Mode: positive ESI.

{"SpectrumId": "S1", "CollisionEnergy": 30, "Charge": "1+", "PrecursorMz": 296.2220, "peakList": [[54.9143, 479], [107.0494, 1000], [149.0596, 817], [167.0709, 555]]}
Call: Composition C17H30NO3+; not identified further. (p = 0.92). Eluted at 0.1 min.
Peaks: 107.0494 C7H7O+; 149.0596 C9H9O2+; 167.0709 C9H11O3+

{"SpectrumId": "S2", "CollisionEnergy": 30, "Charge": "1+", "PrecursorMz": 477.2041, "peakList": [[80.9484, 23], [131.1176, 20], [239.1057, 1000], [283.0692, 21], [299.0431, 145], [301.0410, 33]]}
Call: Composition C16H37N4O8S2+; not identified further. Class: Diazinanes. (p = 0.95). Eluted at 0.2 min.

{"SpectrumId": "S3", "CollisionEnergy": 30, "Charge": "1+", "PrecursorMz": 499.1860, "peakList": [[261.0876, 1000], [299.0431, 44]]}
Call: Composition C16H36N4NaO8S2+; not identified further. Another ion of the same compound would help confirm this. (p = 0.93). Eluted at 0.2 min.

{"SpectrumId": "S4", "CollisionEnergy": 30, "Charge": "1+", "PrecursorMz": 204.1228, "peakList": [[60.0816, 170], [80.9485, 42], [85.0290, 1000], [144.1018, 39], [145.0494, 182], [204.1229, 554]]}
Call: Composition C9H18NO4+; not identified further. Class: Carboxylic acids and derivatives. (p = 1.00). Eluted at 0.2 min.
Peaks: 60.0816 C3H10N+; 85.0290 C4H5O2+; 145.0494 C6H9O4+ loss of C3H9N; 204.1229 C9H18NO4+ precursor

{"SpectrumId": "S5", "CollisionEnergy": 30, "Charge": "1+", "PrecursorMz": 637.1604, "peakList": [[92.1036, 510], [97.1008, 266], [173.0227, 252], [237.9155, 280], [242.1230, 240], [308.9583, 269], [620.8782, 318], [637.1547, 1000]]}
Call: No confident match or formula. Eluted at 0.4 min.

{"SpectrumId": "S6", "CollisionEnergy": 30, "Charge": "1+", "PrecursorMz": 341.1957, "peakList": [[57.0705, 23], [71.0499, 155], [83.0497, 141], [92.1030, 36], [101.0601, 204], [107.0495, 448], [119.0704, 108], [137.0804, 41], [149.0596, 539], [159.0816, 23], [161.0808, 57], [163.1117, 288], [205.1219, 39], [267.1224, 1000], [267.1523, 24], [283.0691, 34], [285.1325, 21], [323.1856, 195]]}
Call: Composition C18H29O6+; not identified further. Class: Benzene and substituted derivatives. (p = 1.00). Eluted at 0.7 min.
Peaks: 71.0499 C4H7O+; 83.0497 C5H7O+; 101.0601 C5H9O2+; 107.0495 C7H7O+; 119.0704 C5H11O3+; 137.0804 C5H13O4+; 149.0596 C9H9O2+; 161.0808 C7H13O4+; 163.1117 C11H15O+; 267.1224 C14H19O5+ loss of C4H10O; 323.1856 C18H27O5+ loss of H2O

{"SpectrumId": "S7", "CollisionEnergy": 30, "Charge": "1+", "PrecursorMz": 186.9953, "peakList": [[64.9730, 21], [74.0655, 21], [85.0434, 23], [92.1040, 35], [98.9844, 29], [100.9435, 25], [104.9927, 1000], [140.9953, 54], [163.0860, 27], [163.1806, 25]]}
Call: No annotation. Eluted at 0.9 min.

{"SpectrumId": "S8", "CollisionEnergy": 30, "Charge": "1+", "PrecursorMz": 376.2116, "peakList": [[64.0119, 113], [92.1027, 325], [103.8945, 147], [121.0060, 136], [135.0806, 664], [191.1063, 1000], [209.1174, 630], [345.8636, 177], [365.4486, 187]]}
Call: Composition C21H30NO5+; not identified further. Another ion of the same compound would help confirm this. (p = 0.96). Eluted at 1.0 min.
Peaks: 135.0806 C9H11O+; 191.1063 C12H15O2+; 209.1174 C12H17O3+

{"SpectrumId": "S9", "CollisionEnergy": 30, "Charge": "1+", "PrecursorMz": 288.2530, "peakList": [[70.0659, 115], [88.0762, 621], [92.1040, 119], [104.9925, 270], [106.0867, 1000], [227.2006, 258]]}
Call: Lauryl diethanolamide, CCCCCCCCCCCC(=O)N(CCO)CCO or a close isomer (C16H33NO3, [M+H]+). Class: Fatty Acyls. (p = 0.98). Eluted at 1.2 min.
Possible structures for C16H33NO3 [M+H]+ (probability): Lauryl diethanolamide, CCCCCCCCCCCC(=O)N(CCO)CCO, p=0.16; none of these, p=0.84
Peaks: 70.0659 C4H8N+; 88.0762 C4H10NO+; 106.0867 C4H12NO2+; 227.2006 C14H27O2+ loss of C2H7NO

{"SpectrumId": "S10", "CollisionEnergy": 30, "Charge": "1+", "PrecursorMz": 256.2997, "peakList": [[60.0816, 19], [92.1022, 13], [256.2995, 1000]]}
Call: Composition C17H38N+; not identified further. Class: Organonitrogen compounds. (p = 1.00). Eluted at 1.3 min.
Possible structures for C17H38N [M]+ (probability): Trimethyltetradecylammonium, CCCCCCCCCCCCCC[N+](C)(C)C, p=0.16; none of these, p=0.84
Peaks: 60.0816 C3H10N+; 256.2995 C17H38N+ precursor

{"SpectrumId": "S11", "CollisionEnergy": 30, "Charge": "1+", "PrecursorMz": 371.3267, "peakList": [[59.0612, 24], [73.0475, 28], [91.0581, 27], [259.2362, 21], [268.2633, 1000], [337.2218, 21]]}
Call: Composition C21H43N2O3+; not identified further. (p = 1.00). Eluted at 1.3 min.
Peaks: 268.2633 C17H34NO+

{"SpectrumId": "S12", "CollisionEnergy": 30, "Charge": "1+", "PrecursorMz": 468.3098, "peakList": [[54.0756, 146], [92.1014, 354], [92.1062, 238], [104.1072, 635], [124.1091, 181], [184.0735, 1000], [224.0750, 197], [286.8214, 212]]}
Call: Level 3: LPC 14:0 | C22H46NO7P | [M+H]+. Eluted at 1.4 min.
Peaks: 104.1072 C5H14NO+; 184.0735 C5H15NO4P+

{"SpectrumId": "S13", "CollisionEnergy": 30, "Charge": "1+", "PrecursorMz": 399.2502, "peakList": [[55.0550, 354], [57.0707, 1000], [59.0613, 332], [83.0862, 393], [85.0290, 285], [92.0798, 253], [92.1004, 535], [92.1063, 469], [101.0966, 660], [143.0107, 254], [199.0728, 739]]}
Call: Level 3: C18H39O7P | [M+H]+ | Tri(butoxyethyl)phosphate or isomer | CCCCOCCOP(=O)(OCCOCCCC)OCCOCCCC. Compound class: Organic phosphoric acids and derivatives. Eluted at 1.4 min.
Peaks: 55.0550 C4H7+; 57.0707 C4H9+; 83.0862 C6H11+; 101.0966 C6H13O+; 143.0107 C2H8O5P+; 199.0728 C6H16O5P+

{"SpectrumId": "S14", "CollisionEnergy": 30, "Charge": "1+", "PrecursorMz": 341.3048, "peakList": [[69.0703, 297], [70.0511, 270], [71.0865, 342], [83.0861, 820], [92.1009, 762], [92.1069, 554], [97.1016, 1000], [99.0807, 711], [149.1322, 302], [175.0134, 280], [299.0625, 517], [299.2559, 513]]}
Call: Composition C21H41O3+; not identified further. (p = 0.93). Eluted at 1.4 min.
Peaks: 69.0703 C5H9+; 71.0865 C5H11+; 83.0861 C6H11+; 97.1016 C7H13+; 99.0807 C6H11O+; 149.1322 C11H17+

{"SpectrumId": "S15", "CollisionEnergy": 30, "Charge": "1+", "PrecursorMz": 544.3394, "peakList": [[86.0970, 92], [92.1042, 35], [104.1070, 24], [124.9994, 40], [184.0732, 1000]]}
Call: [M+H]+ of LPC 20:4, C28H50NO7P (rule-based lipid annotation). Double-bond position and branching are not determined. Eluted at 1.5 min.
Peaks: 86.0970 C5H12N+; 124.9994 C2H6O4P+; 184.0732 C5H15NO4P+

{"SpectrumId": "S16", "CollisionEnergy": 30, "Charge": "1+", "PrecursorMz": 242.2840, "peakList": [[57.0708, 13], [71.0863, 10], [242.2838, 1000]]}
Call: Composition C16H36N+; not identified further. Class: Organonitrogen compounds. (p = 1.00). Eluted at 1.5 min.
Peaks: 57.0708 C4H9+; 71.0863 C5H11+; 242.2838 C16H36N+ precursor

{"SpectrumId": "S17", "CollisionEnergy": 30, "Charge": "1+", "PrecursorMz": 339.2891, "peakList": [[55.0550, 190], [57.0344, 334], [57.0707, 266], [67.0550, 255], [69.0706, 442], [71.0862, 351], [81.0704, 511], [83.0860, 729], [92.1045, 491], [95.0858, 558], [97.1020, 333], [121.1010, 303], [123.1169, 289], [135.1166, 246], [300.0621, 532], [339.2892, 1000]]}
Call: Composition C21H39O3+; not identified further. (p = 1.00). Eluted at 1.5 min.
Peaks: 55.0550 C4H7+; 57.0344 C3H5O+; 57.0707 C4H9+; 67.0550 C5H7+; 69.0706 C5H9+; 71.0862 C5H11+; 81.0704 C6H9+; 83.0860 C6H11+; 95.0858 C7H11+; 97.1020 C7H13+; 121.1010 C9H13+; 123.1169 C9H15+; 135.1166 C10H15+; 339.2892 C21H39O3+ precursor

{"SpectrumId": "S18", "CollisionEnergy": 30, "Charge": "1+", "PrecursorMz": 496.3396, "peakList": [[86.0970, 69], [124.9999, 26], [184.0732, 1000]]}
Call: Composition C24H51NO7P+; not identified further. Class: Glycerophospholipids. (p = 0.99). Eluted at 1.6 min.
Peaks: 86.0970 C5H12N+; 184.0732 C5H15NO4P+

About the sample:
Species: Homo sapiens
MS platform: Thermo Q Exactive Orbitrap
Extract: MeOH:MeCN:H2O (5:3:2)
Method: lipidomics, positive mode
Material: cultured CD34+-derived reticulocytes
Project: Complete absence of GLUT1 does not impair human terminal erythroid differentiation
